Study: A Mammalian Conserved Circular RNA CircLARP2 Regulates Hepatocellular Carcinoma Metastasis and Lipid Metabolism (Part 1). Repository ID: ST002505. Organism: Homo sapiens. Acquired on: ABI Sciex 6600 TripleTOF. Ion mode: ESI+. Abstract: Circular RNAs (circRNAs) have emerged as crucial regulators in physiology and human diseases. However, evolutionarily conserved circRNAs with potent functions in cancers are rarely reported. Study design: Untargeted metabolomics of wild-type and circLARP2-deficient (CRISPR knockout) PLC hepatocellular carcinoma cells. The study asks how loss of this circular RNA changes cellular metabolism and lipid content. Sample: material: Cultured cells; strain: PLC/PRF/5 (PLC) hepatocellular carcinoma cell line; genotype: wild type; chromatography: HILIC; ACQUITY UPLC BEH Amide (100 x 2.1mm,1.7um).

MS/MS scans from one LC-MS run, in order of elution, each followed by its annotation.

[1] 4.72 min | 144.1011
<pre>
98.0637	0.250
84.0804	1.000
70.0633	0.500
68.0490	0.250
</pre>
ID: Ion formula C7H14NO2+; adduct and structure open.
Peak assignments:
- 84.0804 C5H10N+ (loss of C2H4O2)
- 68.0490 C4H6N+ (loss of C3H8O2)

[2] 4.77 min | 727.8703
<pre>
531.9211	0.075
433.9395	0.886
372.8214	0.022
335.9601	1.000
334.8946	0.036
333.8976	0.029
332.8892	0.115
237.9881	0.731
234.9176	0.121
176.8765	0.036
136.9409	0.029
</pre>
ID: Not annotated.

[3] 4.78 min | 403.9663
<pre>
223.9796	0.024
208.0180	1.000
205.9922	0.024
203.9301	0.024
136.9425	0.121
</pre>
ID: Unknown.

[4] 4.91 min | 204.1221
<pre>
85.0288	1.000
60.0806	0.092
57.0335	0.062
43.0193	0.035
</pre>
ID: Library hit: Acetylcarnitine; C9H17NO4; [M+H]+; CC(=O)OC(CC(=O)[O-])C[N+](C)(C)C. In shorthand, CAR 2:0.
Peak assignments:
- 85.0288 C4H5O2+ acylcarnitine marker
- 60.0806 C3H10N+ protonated trimethylamine
- 57.0335 C3H5O+

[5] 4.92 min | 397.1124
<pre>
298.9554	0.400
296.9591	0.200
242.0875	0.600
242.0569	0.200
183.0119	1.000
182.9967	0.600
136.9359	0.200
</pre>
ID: Unassigned.

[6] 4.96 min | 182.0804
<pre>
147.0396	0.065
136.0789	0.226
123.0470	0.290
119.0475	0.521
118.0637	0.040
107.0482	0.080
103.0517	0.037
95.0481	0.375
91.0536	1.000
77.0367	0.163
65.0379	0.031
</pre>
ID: Level 2: Tyrosine | C9H11NO3 | [M+H]+ | c1cc(CC(N)C(=O)O)ccc1O.
Peak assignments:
- 119.0475 C8H7O+ (loss of CH5NO2)
- 118.0637 C8H8N+ (loss of CH2O2 + H2O)
- 107.0482 C7H7O+ hydroxybenzyl
- 95.0481 C6H7O+ (piece *c1ccc(O)cc1)
- 91.0536 C7H7+ benzyl/tropylium
- 65.0379 C5H5+

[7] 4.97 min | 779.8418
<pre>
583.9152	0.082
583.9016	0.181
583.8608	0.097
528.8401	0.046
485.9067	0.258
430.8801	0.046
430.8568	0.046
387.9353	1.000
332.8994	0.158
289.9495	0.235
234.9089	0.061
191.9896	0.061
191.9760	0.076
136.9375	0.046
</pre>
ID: Not annotated.

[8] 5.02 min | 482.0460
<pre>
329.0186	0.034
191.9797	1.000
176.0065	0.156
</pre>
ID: Unassigned.

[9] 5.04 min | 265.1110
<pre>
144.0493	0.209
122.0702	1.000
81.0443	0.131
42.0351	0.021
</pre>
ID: Ion formula C12H17N4OS+; adduct and structure open.
Peak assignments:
- 122.0702 C6H8N3+
- 81.0443 C4H5N2+

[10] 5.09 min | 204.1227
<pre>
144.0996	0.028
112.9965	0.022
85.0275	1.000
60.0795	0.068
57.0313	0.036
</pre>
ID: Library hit: Acetylcarnitine; C9H17NO4; [M+H]+; CC(=O)OC(CC(=O)[O-])C[N+](C)(C)C. In shorthand, CAR 2:0.
Peak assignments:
- 85.0275 C4H5O2+ acylcarnitine marker
- 60.0795 C3H10N+ protonated trimethylamine

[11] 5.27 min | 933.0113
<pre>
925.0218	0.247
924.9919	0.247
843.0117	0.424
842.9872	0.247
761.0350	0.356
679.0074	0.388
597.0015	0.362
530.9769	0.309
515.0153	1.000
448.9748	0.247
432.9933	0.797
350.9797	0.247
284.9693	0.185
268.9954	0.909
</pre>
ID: No confident match or formula.

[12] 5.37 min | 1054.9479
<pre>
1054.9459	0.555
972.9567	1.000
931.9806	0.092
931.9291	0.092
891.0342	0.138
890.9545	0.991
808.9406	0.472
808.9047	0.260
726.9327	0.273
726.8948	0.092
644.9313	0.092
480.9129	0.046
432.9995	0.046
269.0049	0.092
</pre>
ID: Not annotated.

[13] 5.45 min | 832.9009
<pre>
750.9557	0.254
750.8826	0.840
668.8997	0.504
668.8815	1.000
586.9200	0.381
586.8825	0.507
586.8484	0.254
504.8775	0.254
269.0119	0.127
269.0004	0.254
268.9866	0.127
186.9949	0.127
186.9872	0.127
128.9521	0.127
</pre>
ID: Unassigned.

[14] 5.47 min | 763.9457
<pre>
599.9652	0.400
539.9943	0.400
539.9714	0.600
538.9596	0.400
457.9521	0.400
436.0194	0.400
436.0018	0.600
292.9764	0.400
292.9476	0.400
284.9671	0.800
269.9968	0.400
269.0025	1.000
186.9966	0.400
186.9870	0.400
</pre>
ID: No confident match or formula.

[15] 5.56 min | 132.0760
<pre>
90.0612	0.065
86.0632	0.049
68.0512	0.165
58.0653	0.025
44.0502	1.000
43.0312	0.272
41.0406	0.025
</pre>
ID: Ion formula C4H10N3O2+; adduct and structure open. This ion alone may not settle the call.
Peak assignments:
- 44.0502 C2H6N+ (loss of C2H4N2O2)

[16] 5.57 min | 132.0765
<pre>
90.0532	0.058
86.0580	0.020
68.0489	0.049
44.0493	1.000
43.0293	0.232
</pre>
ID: Ion formula C4H10N3O2+; adduct and structure open.
Peak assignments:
- 44.0493 C2H6N+ (loss of C2H4N2O2)

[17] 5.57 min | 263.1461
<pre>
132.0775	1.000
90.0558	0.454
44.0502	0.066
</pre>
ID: Ion formula C8H19N6O4+; adduct and structure open.
Peak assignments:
- 90.0558 C3H8NO2+
- 44.0502 C2H6N+

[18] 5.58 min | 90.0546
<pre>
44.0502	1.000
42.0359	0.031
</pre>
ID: Ion formula C3H8NO2+; adduct and structure open. Likely class: Carboxylic acids and derivatives. Possibly formed in the source.
Peak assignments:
- 44.0502 C2H6N+ (loss of CH2O2)

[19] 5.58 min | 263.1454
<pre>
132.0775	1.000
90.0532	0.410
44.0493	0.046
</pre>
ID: Ion formula C8H19N6O4+; adduct and structure open. Likely class: Carboxylic acids and derivatives.
Peak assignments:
- 44.0493 C2H6N+

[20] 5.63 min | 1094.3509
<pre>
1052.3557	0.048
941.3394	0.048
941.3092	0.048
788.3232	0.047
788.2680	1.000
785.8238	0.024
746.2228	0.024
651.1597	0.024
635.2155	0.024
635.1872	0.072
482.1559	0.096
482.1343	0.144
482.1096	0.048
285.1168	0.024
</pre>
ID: No annotation.

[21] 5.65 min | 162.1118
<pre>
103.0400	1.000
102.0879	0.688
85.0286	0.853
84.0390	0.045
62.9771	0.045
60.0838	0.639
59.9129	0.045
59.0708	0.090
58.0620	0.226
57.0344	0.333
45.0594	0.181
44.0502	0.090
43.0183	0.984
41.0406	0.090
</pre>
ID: Ion formula C7H16NO3+; adduct and structure open.
Peak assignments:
- 103.0400 C4H7O3+ (loss of C3H9N)
- 85.0286 C4H5O2+ (loss of C3H11NO)
- 57.0344 C3H5O+
- 44.0502 C2H6N+
- 43.0183 C2H3O+

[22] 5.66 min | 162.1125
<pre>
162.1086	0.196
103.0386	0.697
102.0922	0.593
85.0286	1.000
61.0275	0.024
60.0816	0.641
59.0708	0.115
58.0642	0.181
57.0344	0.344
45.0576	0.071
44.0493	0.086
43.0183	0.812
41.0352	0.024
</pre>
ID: Ion formula C7H16NO3+; adduct and structure open.
Peak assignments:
- 103.0386 C4H7O3+ (loss of C3H9N)
- 102.0922 C5H12NO+ (loss of C2H4O2)
- 85.0286 C4H5O2+ (loss of C3H11NO)
- 60.0816 C3H10N+
- 58.0642 C3H8N+
- 57.0344 C3H5O+
- 44.0493 C2H6N+
- 43.0183 C2H3O+

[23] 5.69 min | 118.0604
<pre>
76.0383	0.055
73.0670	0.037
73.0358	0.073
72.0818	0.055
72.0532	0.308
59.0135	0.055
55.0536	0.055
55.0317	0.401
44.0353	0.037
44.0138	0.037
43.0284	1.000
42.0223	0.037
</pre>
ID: Likely formula C3H7N3O2 ([M+H]+, ion C3H8N3O2+).
Peak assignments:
- 76.0383 C2H6NO2+ (loss of CH2N2)
- 59.0135 C2H3O2+ (loss of CH5N3)

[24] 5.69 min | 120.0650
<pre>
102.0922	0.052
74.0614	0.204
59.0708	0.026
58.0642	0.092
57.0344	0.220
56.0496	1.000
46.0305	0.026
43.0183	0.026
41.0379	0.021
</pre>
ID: Likely formula C4H9NO3 ([M+H]+, ion C4H10NO3+).
Peak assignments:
- 74.0614 C3H8NO+ (loss of CH2O2)
- 58.0642 C3H8N+ (loss of CH2O3)
- 57.0344 C3H5O+ (loss of CH5NO2)
- 56.0496 C3H6N+ (loss of CH2O2 + H2O)
Structure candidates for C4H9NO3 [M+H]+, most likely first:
- threonine, CC(O)C(N)C(=O)O (0.49)
- N-(1,1-dihydroxypropan-2-yl)formamide, CC(NC=O)C(O)O (0.04)
- N-(1,2-dihydroxypropyl)formamide, CC(O)C(O)NC=O (0.03)
- not listed (0.44)

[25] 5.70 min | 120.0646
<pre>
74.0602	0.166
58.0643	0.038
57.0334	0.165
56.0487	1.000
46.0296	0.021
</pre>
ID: Likely formula C4H9NO3 ([M+H]+, ion C4H10NO3+).
Peak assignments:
- 74.0602 C3H8NO+ (loss of CH2O2)
- 57.0334 C3H5O+ (loss of CH5NO2)
- 56.0487 C3H6N+ (loss of CH2O2 + H2O)
Structure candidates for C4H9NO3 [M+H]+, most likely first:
- threonine, CC(O)C(N)C(=O)O (0.49)
- N-(1,1-dihydroxypropan-2-yl)formamide, CC(NC=O)C(O)O (0.04)
- N-(1,2-dihydroxypropyl)formamide, CC(O)C(O)NC=O (0.03)
- not listed (0.44)

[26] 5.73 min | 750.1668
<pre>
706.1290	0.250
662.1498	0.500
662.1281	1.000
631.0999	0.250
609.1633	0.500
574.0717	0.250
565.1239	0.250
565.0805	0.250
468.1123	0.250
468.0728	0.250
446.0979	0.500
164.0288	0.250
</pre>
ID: Unknown.

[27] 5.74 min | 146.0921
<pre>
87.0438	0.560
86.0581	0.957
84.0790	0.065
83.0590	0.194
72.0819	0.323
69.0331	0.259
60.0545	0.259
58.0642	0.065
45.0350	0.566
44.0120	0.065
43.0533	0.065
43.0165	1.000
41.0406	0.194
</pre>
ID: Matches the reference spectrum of 4-guanidinobutanoic acid. Formula C5H11N3O2, ion [M+H]+, structure NC(N)=NCCCC(=O)O.
Peak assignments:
- 87.0438 C4H7O2+ (piece *CCCC(=O)O)
- 83.0590 C4H7N2+ (loss of CH5NO2)
- 69.0331 C4H5O+ (loss of CH7N3O)
- 58.0642 C3H8N+ (loss of C2H4N2O2)
- 44.0120 CH2NO+
- 43.0533 C3H7+

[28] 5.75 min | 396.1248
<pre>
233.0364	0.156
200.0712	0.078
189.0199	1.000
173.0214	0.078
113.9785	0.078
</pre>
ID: Unknown.

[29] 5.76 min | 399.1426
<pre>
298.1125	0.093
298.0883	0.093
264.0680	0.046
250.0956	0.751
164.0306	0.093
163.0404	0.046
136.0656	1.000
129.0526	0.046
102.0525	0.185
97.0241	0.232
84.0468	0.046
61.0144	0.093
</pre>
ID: Ion formula C15H23N6O5S+; adduct and structure open.
Peak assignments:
- 250.0956 C7H16N5O3S+
- 164.0306 C3H6N3O5+

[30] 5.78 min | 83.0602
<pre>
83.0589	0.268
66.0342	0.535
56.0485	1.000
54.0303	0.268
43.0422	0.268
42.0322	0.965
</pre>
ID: Ion formula C4H7N2+; adduct and structure open. Possibly formed in the source.
Peak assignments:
- 83.0589 precursor
- 66.0342 C4H4N+ (loss of NH3)
- 56.0485 C3H6N+ (loss of HCN)
- 42.0322 C2H4N+ (loss of C2H3N)
